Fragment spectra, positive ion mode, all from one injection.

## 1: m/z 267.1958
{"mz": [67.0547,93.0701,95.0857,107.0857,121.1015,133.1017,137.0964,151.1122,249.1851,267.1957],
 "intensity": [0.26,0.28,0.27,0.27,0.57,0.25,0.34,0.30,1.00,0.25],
 "ann": ["C5H7+","C7H9+","C7H11+","C8H11+","C9H13+","C10H13+","C9H13O+","C10H15O+","C16H25O2+","precursor"]}
Call: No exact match. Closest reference: FA 18:2;O3 ([M+H-2H2O]+ 293.2111), shifted by -26.0157 (-C2H2). (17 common, 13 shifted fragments) Ion formula C16H27O3+. Treat the relationship as a lead only. Elutes at 3.9 min.

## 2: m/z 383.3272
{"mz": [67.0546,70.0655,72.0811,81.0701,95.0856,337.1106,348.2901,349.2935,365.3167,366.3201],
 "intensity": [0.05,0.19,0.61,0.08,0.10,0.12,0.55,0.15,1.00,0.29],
 "ann": ["C5H7+","C4H8N+","C4H10N+","C6H9+","C7H11+","","C22H38NO2+","","C22H41N2O2+",""]}
Call: C22H43N2O3+; most likely C22H42N2O3 as [M+H]+. No structure assigned. (p = 0.96). Elutes at 3.9 min.

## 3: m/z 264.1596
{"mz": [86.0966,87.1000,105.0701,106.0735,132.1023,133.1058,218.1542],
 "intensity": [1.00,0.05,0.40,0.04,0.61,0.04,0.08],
 "ann": ["C5H12N+","","C8H9+","","C6H14NO2+","","C14H20NO+"]}
Call: C15H22NO3+; most likely C15H21NO3 as [M+H]+. No structure assigned. Class: Carboxylic acids and derivatives. (p = 0.99). Elutes at 3.9 min.

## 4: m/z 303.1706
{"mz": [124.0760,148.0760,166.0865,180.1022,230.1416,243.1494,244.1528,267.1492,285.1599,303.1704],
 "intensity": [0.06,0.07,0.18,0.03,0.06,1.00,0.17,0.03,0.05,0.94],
 "ann": ["C7H10NO+","C9H10NO+","C9H12NO2+","","","C15H19N2O+","","","C17H21N2O2+","precursor"]}
Call: The ion is C17H23N2O3+. Class: Tetrapyrroles and derivatives. (p = 0.99). Elutes at 4.0 min.

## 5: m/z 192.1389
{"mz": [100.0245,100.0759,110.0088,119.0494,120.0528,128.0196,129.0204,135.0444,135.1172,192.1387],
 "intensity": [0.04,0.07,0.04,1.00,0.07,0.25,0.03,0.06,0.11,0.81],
 "ann": ["","C5H10NO+","","C8H7O+","","","","","C10H15+","precursor"]}
Call: The ion is C12H18NO+. Class: Benzene and substituted derivatives. (p = 1.00). Elutes at 4.0 min.

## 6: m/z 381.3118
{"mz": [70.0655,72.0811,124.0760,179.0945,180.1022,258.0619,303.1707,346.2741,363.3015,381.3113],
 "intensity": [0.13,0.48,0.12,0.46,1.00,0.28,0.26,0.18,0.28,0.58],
 "ann": ["C4H8N+","C4H10N+","C7H10NO+","C10H13NO2+•","C10H14NO2+","","","C22H36NO2+","C22H39N2O2+","precursor"]}
Call: The ion is C22H41N2O3+. (p = 0.96). Elutes at 4.0 min.

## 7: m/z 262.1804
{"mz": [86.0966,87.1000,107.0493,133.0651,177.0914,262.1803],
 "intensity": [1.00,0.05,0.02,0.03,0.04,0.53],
 "ann": ["C5H12N+","","","","C11H13O2+","precursor"]}
Call: The ion is C16H24NO2+. (p = 0.99). Elutes at 4.0 min.

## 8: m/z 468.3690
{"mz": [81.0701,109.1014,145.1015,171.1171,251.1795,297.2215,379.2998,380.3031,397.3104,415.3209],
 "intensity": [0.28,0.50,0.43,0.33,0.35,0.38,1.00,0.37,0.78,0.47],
 "ann": ["C6H9+","C8H13+","C11H13+","C13H15+","C19H23+","","C27H39O+","","C27H41O2+","C27H43O3+"]}
Call: C27H50NO5+; most likely C27H46O5 as [M+NH4]+. No structure assigned. Class: Steroids and steroid derivatives. (p = 0.95). Elutes at 4.1 min.

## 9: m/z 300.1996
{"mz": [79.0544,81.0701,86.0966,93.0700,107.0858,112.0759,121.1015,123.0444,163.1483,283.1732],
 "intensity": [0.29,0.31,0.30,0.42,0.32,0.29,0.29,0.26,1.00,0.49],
 "ann": ["C6H7+","C6H9+","C5H12N+","C7H9+","C8H11+","C6H10NO+","C9H13+","C7H7O2+","C12H19+","C16H27O2S+"]}
Call: The ion is C16H30NO2S+. (p = 0.93). Elutes at 4.1 min.

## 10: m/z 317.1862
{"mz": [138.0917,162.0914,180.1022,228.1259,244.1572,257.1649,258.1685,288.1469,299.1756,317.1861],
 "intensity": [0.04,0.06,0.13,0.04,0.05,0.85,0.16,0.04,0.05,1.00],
 "ann": ["C8H12NO+","C10H12NO+","C10H14NO2+","","","C16H21N2O+","","","C18H23N2O2+","precursor"]}
Call: C18H25N2O3+; most likely C18H24N2O3 as [M+H]+. No structure assigned. Class: Tetrapyrroles and derivatives. (p = 0.98). Elutes at 4.1 min.

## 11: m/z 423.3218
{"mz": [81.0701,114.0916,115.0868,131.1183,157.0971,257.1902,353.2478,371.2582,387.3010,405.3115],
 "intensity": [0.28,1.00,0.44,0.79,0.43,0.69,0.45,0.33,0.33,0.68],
 "ann": ["C6H9+","C6H12NO+","C5H11N2O+","C6H15N2O+","C7H13N2O2+","","","","C24H39N2O2+","C24H41N2O3+"]}
Call: C24H43N2O4+; most likely C24H42N2O4 as [M+H]+. No structure assigned. (p = 0.86). Elutes at 4.2 min.

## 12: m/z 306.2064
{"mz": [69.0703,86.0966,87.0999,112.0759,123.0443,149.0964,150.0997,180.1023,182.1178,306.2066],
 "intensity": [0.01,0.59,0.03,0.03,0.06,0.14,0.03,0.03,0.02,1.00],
 "ann": ["","C5H12N+","","C6H10NO+","C7H7O2+","C10H13O+","","C10H14NO2+","","precursor"]}
Call: Ion formula probably C18H28NO3+. (p = 0.58). Elutes at 4.2 min.
Possible structures for C18H27NO3 [M+H]+ (probability): O=C(CCCCCCc1ccc(O)c(O)c1)N1CCCCC1 (in silico) 0.15; other 0.85

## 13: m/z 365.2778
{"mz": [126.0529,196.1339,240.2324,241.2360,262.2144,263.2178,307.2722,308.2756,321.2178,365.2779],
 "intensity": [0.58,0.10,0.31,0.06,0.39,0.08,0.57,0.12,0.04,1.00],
 "ann": ["C4H9NNaO2+","C11H18NO2+","C15H30NO+","","C15H29NNaO+","","C17H36N2NaO+","","","precursor"]}
Call: [M+Na]+ of C19H38N2O3: Lauramidopropyl betaine, CCCCCCCCCCCC(=O)NCCC[N+](C)(C)CC(=O)[O-], or an isomer much like it. Class: Carboxylic acids and derivatives. (p = 0.91). Elutes at 4.2 min.
Possible structures for C19H38N2O3 [M+Na]+ (probability): Lauramidopropyl betaine, CCCCCCCCCCCC(=O)NCCC[N+](C)(C)CC(=O)[O-] 0.91; other 0.09

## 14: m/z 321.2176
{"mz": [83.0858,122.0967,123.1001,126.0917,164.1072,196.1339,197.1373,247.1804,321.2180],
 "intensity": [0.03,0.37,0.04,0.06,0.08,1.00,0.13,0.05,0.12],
 "ann": ["","C8H12N+","","C7H12NO+","C10H14NO+","C11H18NO2+","","C15H23N2O+","precursor"]}
Call: C18H29N2O3+; most likely C18H28N2O3 as [M+H]+. No structure assigned. (p = 0.86). Elutes at 4.2 min.

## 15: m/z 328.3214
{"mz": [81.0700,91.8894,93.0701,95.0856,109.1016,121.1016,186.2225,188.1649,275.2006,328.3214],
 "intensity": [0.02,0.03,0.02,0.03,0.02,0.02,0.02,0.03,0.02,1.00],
 "ann": ["C6H9+","","C7H9+","C7H11+","C8H13+","C9H13+","C12H28N+","C10H22NO2+","","precursor"]}
Call: The ion is C20H42NO2+. (p = 0.95). Elutes at 4.3 min.

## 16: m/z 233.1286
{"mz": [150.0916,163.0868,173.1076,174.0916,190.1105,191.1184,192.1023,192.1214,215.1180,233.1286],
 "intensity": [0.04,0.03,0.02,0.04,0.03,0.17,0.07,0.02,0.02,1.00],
 "ann": ["C9H12NO+","C9H11N2O+","C11H13N2+","C11H12NO+","C11H14N2O+•","C11H15N2O+","C11H14NO2+","","C13H15N2O+","precursor"]}
Call: The ion is C13H17N2O2+. (p = 1.00). Elutes at 4.4 min.

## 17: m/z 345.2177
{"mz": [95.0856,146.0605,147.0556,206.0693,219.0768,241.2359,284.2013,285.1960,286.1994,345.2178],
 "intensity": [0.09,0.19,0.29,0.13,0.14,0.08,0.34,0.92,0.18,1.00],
 "ann": ["C7H11+","C9H8NO+","C8H7N2O+","C10H10N2O3+•","C11H11N2O3+","","C19H26NO+","C18H25N2O+","","precursor"]}
Call: C20H29N2O3+; most likely C20H28N2O3 as [M+H]+. No structure assigned. (p = 0.82). Elutes at 4.4 min.

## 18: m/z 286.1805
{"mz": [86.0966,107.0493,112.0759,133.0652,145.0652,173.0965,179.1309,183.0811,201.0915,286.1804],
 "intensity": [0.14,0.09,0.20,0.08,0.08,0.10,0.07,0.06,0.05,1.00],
 "ann": ["C5H12N+","C7H7O+","C6H10NO+","C9H9O+","C10H9O+","C12H13O+","C11H17NO+•","C13H11O+","C13H13O2+","precursor"]}
Call: C18H24NO2+; most likely C18H23NO2 as [M+H]+. No structure assigned. (p = 0.90). Elutes at 4.4 min.
Possible structures for C18H23NO2 [M+H]+ (probability): O=C(C=CC=CCCc1ccc(O)cc1)N1CCCCC1 (in silico) 0.07; O=C(C=CC=CCCc1cccc(O)c1)N1CCCCC1 (in silico) 0.05; other 0.88

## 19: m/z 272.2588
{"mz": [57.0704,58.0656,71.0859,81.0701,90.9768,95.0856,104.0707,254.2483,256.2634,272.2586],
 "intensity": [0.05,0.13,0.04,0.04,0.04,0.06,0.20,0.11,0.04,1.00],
 "ann": ["C4H9+","","C5H11+","C6H9+","","C7H11+","","C16H32NO+","","precursor"]}
Call: The ion is C16H34NO2+. (p = 1.00). Elutes at 4.4 min.

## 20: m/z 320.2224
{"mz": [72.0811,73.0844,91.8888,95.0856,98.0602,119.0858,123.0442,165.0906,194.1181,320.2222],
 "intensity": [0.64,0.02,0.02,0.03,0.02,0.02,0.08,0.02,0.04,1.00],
 "ann": ["C4H10N+","","","C7H11+","","","C7H7O2+","","C11H16NO2+","precursor"]}
Call: C19H30NO3+; most likely C19H29NO3 as [M+H]+. No structure assigned. Class: Phenols. (p = 0.96). Elutes at 4.4 min.
Possible structures for C19H29NO3 [M+H]+ (probability): 9-(3,4-dihydroxyphenyl)-1-pyrrolidin-1-ylnonan-1-one, O=C(CCCCCCCCc1ccc(O)c(O)c1)N1CCCC1 0.48; other 0.52

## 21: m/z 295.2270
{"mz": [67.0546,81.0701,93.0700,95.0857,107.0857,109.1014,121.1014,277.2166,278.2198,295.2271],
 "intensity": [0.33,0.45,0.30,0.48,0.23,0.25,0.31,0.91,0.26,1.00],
 "ann": ["C5H7+","C6H9+","C7H9+","C7H11+","C8H11+","C8H13+","C9H13+","C18H29O2+","","precursor"]}
Call: The ion is C18H31O3+. (p = 1.00). Elutes at 4.4 min.

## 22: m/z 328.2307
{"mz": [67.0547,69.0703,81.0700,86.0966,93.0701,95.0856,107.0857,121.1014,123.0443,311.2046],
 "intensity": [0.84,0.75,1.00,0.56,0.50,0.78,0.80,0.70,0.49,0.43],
 "ann": ["C5H7+","C5H9+","C6H9+","C5H12N+","C7H9+","C7H11+","C8H11+","C9H13+","C7H7O2+","C18H31O2S+"]}
Call: The ion is C18H34NO2S+. (p = 0.94). Elutes at 4.5 min.

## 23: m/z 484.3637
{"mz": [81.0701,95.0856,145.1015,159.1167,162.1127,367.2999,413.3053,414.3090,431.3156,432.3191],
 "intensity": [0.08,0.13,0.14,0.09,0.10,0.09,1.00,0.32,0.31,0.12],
 "ann": ["C6H9+","C7H11+","C11H13+","C12H15+","C7H16NO3+","C26H39O+","C27H41O3+","","C27H43O4+",""]}
Call: C27H50NO6+; most likely C27H46O6 as [M+NH4]+. No structure assigned. Class: Steroids and steroid derivatives. (p = 0.98). Elutes at 4.5 min.
Possible structures for C27H46O6 [M+NH4]+ (probability): CC(CCC(O)C(C)C(=O)O)C1CCC2C3C(O)CC4CC(O)CCC4(C)C3CC(O)C12C 0.13; CC(CCCC(C)(O)C(=O)O)C1CCC2C3C(O)CC4CC(O)CCC4(C)C3CC(O)C12C 0.11; CC(CCC(O)C(C)C(=O)O)C1C(O)CC2C3C(O)CC4CC(O)CCC4(C)C3CCC21C 0.03; other 0.73

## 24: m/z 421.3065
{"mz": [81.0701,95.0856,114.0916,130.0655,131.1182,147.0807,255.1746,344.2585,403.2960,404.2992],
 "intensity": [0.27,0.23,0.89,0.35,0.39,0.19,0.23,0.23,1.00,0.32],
 "ann": ["C6H9+","C7H11+","C6H12NO+","C9H8N+","C6H15N2O+","C10H11O+","","C22H34NO2+","C24H39N2O3+",""]}
Call: C24H41N2O4+; most likely C24H40N2O4 as [M+H]+. No structure assigned. (p = 0.82). Elutes at 4.5 min.

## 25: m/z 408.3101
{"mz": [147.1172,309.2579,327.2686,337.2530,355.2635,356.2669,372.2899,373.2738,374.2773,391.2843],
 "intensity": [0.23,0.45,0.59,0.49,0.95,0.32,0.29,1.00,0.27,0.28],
 "ann": ["C11H15+","C23H33+","C23H35O+","C24H33O+","C24H35O2+","","C24H38NO2+","C24H37O3+","","C24H39O4+"]}
Call: The ion is C24H42NO4+. Class: Steroids and steroid derivatives. (p = 1.00). Elutes at 4.5 min.

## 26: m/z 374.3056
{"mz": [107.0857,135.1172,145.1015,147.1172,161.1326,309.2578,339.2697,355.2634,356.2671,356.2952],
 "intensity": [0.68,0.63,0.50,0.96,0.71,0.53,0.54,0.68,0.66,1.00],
 "ann": ["C8H11+","C10H15+","C11H13+","C11H15+","C12H17+","C23H33+","C24H35O+","","","C24H38NO+"]}
Call: The ion is C24H40NO2+. Class: Steroids and steroid derivatives. (p = 0.98). Elutes at 4.5 min.

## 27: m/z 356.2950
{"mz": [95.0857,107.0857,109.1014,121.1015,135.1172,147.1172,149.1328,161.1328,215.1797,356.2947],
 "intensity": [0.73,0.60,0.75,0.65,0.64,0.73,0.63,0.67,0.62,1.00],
 "ann": ["C7H11+","C8H11+","C8H13+","C9H13+","C10H15+","C11H15+","C11H17+","C12H17+","C16H23+","precursor"]}
Call: The ion is C24H38NO+. Class: Steroids and steroid derivatives. (p = 0.99) Co-elutes with scan 26, which gives this ion as a fragment: possibly formed in the source. Elutes at 4.5 min.

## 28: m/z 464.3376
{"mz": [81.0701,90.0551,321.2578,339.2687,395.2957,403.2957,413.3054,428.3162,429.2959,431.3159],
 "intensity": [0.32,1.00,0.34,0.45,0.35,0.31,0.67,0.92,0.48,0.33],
 "ann": ["C6H9+","C3H8NO2+","C24H33+","C24H35O+","","","","C27H42NO3+","",""]}
Call: The ion is C27H46NO5+. Class: Steroids and steroid derivatives. (p = 1.00). Elutes at 4.5 min.

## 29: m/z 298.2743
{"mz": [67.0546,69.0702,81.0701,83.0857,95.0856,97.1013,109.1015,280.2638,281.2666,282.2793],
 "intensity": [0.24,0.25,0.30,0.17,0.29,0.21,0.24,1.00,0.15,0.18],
 "ann": ["C5H7+","C5H9+","C6H9+","C6H11+","C7H11+","C7H13+","C8H13+","C18H34NO+","",""]}
Call: Level 3: related to SPB 17:1;O2, with +C (+12.0000 Da). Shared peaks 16, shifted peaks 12. Formula C18H35NO2, [M+H]+. Treat the relationship as a lead only. Elutes at 4.6 min.

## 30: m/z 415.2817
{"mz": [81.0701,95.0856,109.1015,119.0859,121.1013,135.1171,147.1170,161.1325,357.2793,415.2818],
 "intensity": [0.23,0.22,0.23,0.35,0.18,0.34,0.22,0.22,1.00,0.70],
 "ann": ["","C7H11+","C8H13+","C9H11+","C9H13+","C10H15+","C11H15+","C12H17+","C24H37O2+","precursor"]}
Call: Formula C24H40O4, ion [M+Na]+. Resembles ChenoDeoxyCholic acid (C(CC(=O)O)C(C)C1CCC2C3C(O)CC4CC(O)CCC4(C)C3CCC12C) but not peak for peak; possibly an isomer. Ambiguous: CC(CCC(=O)O)C1CCC2C3CCC4C(O)C(O)CCC4(C)C3CCC12C fits too. (Lipids and lipid-like molecules > Steroids and steroid derivatives). Elutes at 4.6 min.

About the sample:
Organism or sample type: Homo sapiens
MS platform: Q Exactive
Preparation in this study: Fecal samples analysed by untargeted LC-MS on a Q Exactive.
This injection: clinical group: inflammatory bowel disease; material: feces
Dataset: IBD Stool Samples Metabolomics
Repository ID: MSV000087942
